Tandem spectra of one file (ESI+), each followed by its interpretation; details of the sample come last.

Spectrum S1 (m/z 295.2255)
109.1011	100	C8H13+
97.1009	45	C7H13+
95.0851	54	C7H11+
81.0696	34	C6H9+
79.0548	46	C6H7+
71.0843	29
67.0554	54
57.0702	48	C4H9+
55.0544	61	C4H7+
43.0551	44
ID: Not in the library, but it fragments like FA 18:4;O offset by +2.0157 = +H2. That gives C18H30O3 ([M+H]+). The scaffold is a hypothesis.

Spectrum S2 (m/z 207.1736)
189.1620	59
133.0991	38
105.0696	42	C8H9+
97.0626	33
95.0854	86	C7H11+
93.0699	71	C7H9+
91.0547	38	C7H7+
81.0699	100	C6H9+
67.0545	76	C5H7+
55.0543	30	C4H7+
ID: Ion formula C14H23O+; adduct and structure open. Estimated probability 1.00.

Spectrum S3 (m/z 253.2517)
95.0864	23
85.1014	33	C6H13+
81.0705	42	C6H9+
71.0857	100	C5H11+
69.0712	21
67.0557	26
57.0699	94	C4H9+
55.0558	17
43.0549	62	C3H7+
41.0389	17	C3H5+
ID: Ion formula C17H33O+; adduct and structure open. Estimated probability 1.00.

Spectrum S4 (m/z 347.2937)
347.2910	46	C23H39O2+ precursor
135.1161	39	C10H15+
121.1012	100	C9H13+
107.0851	74	C8H11+
105.0704	45	C8H9+
95.0853	37	C7H11+
83.0849	36	C6H11+
81.0702	30	C6H9+
79.0533	31	C6H7+
67.0547	40	C5H7+
ID: Ion formula C23H39O2+; adduct and structure open. Estimated probability 0.91.

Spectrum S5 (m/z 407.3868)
135.1171	16	C10H15+
109.1003	21	C8H13+
97.1010	100	C7H13+
85.1013	21	C6H13+
83.0861	88	C6H11+
81.0701	24	C6H9+
71.0856	17	C5H11+
69.0696	54	C5H9+
57.0696	45	C4H9+
55.0550	33	C4H7+
ID: Ion formula C27H51O2+; adduct and structure open. Estimated probability 0.96.

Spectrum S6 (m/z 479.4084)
461.3963	23	C30H53O3+ (H2O lost)
461.3561	17
443.3877	100	C30H51O2+ (2 H2O lost)
417.3725	21	C28H49O2+ (C2H6O2 lost)
303.2265	18
151.1458	16
121.1006	21	C9H13+
83.0865	19
69.0710	19
67.0547	18	C5H7+
ID: Ion formula C30H55O4+; adduct and structure open. Estimated probability 0.96.

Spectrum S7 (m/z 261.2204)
261.2219	31	C18H29O+ precursor
161.1305	54
145.1016	33	C11H13+
131.0836	33
109.0638	32	C7H9O+
107.0851	50	C8H11+
95.0862	61	C7H11+
93.0708	96
79.0543	100	C6H7+
55.0549	42	C4H7+
ID: Ion formula C18H29O+; adduct and structure open. Estimated probability 1.00.

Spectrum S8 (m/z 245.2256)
161.1326	62	C12H17+ (C6H12 lost)
149.1313	38	C11H17+ (C7H12 lost)
133.0997	96
121.0989	39
119.0829	50
107.0856	45	C8H11+
105.0700	74	C8H9+
81.0693	100	C6H9+
67.0542	37	C5H7+
43.0550	37	C3H7+
ID: Ion formula C18H29+; adduct and structure open. Estimated probability 1.00.
Possible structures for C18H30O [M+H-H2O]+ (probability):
  0.44 octadeca-7,9,12,15-tetraen-6-ol, CCC=CCC=CCC=CC=CC(O)CCCCC
  0.06 octadeca-3,6,10,12-tetraen-9-ol, CCC=CCC=CCC(O)C=CC=CCCCCC
  0.04 octadeca-4,6,9,12-tetraen-3-ol, CCCCCC=CCC=CCC=CC=CC(O)CC
  0.46 not listed

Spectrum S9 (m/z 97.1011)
77.0381	26
69.0721	4
68.9824	4
55.9454	17
55.0545	100	C4H7+ (C3H6 lost)
55.0186	8
54.9369	2
51.0223	4
45.0335	3
41.0391	30	C3H5+ (C4H8 lost)
ID: Ion formula C7H13+; adduct and structure open. Estimated probability 0.95.
Possible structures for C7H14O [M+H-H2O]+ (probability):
  0.06 3-methylcyclohexan-1-ol, CC1CCCC(O)C1
  0.05 hept-1-en-3-ol, C=CC(O)CCCC
  0.05 1-methylcyclohexanol, CC1(O)CCCCC1
  0.04 heptan-2-one, CCCCCC(C)=O
  0.80 not listed

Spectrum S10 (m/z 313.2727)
141.1272	22	C9H17O+
109.1014	31	C8H13+
95.0855	89	C7H11+
85.1009	29	C6H13+
83.0859	58	C6H11+
81.0695	40	C6H9+
71.0860	100	C5H11+
69.0705	42	C5H9+
67.0536	25	C5H7+
57.0704	55	C4H9+
ID: Ion formula C19H37O3+; adduct and structure open. Likely class: Glycerolipids. Estimated probability 1.00.

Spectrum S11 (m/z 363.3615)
121.1006	31	C9H13+
111.1169	34	C8H15+
109.1010	32	C8H13+
97.1010	46	C7H13+
95.0854	50	C7H11+
85.1016	22	C6H13+
83.0853	100	C6H11+
81.0699	29	C6H9+
69.0705	22	C5H9+
57.0706	55	C4H9+
ID: Ion formula C25H47O+; adduct and structure open. Estimated probability 0.93.

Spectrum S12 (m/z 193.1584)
105.0699	77	C8H9+ (C5H12O lost)
94.0633	26
83.0861	34	C6H11+
83.0500	23	C5H7O+
81.0707	47	C6H9+
79.0530	52
69.0708	23
67.0547	100	C5H7+
55.0552	66
43.0547	39	C3H7+
ID: Ion formula C13H21O+; adduct and structure open. Estimated probability 0.97.

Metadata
Source: Homo sapiens
Acquired on: 6545 Q-TOF LC/MS
Title: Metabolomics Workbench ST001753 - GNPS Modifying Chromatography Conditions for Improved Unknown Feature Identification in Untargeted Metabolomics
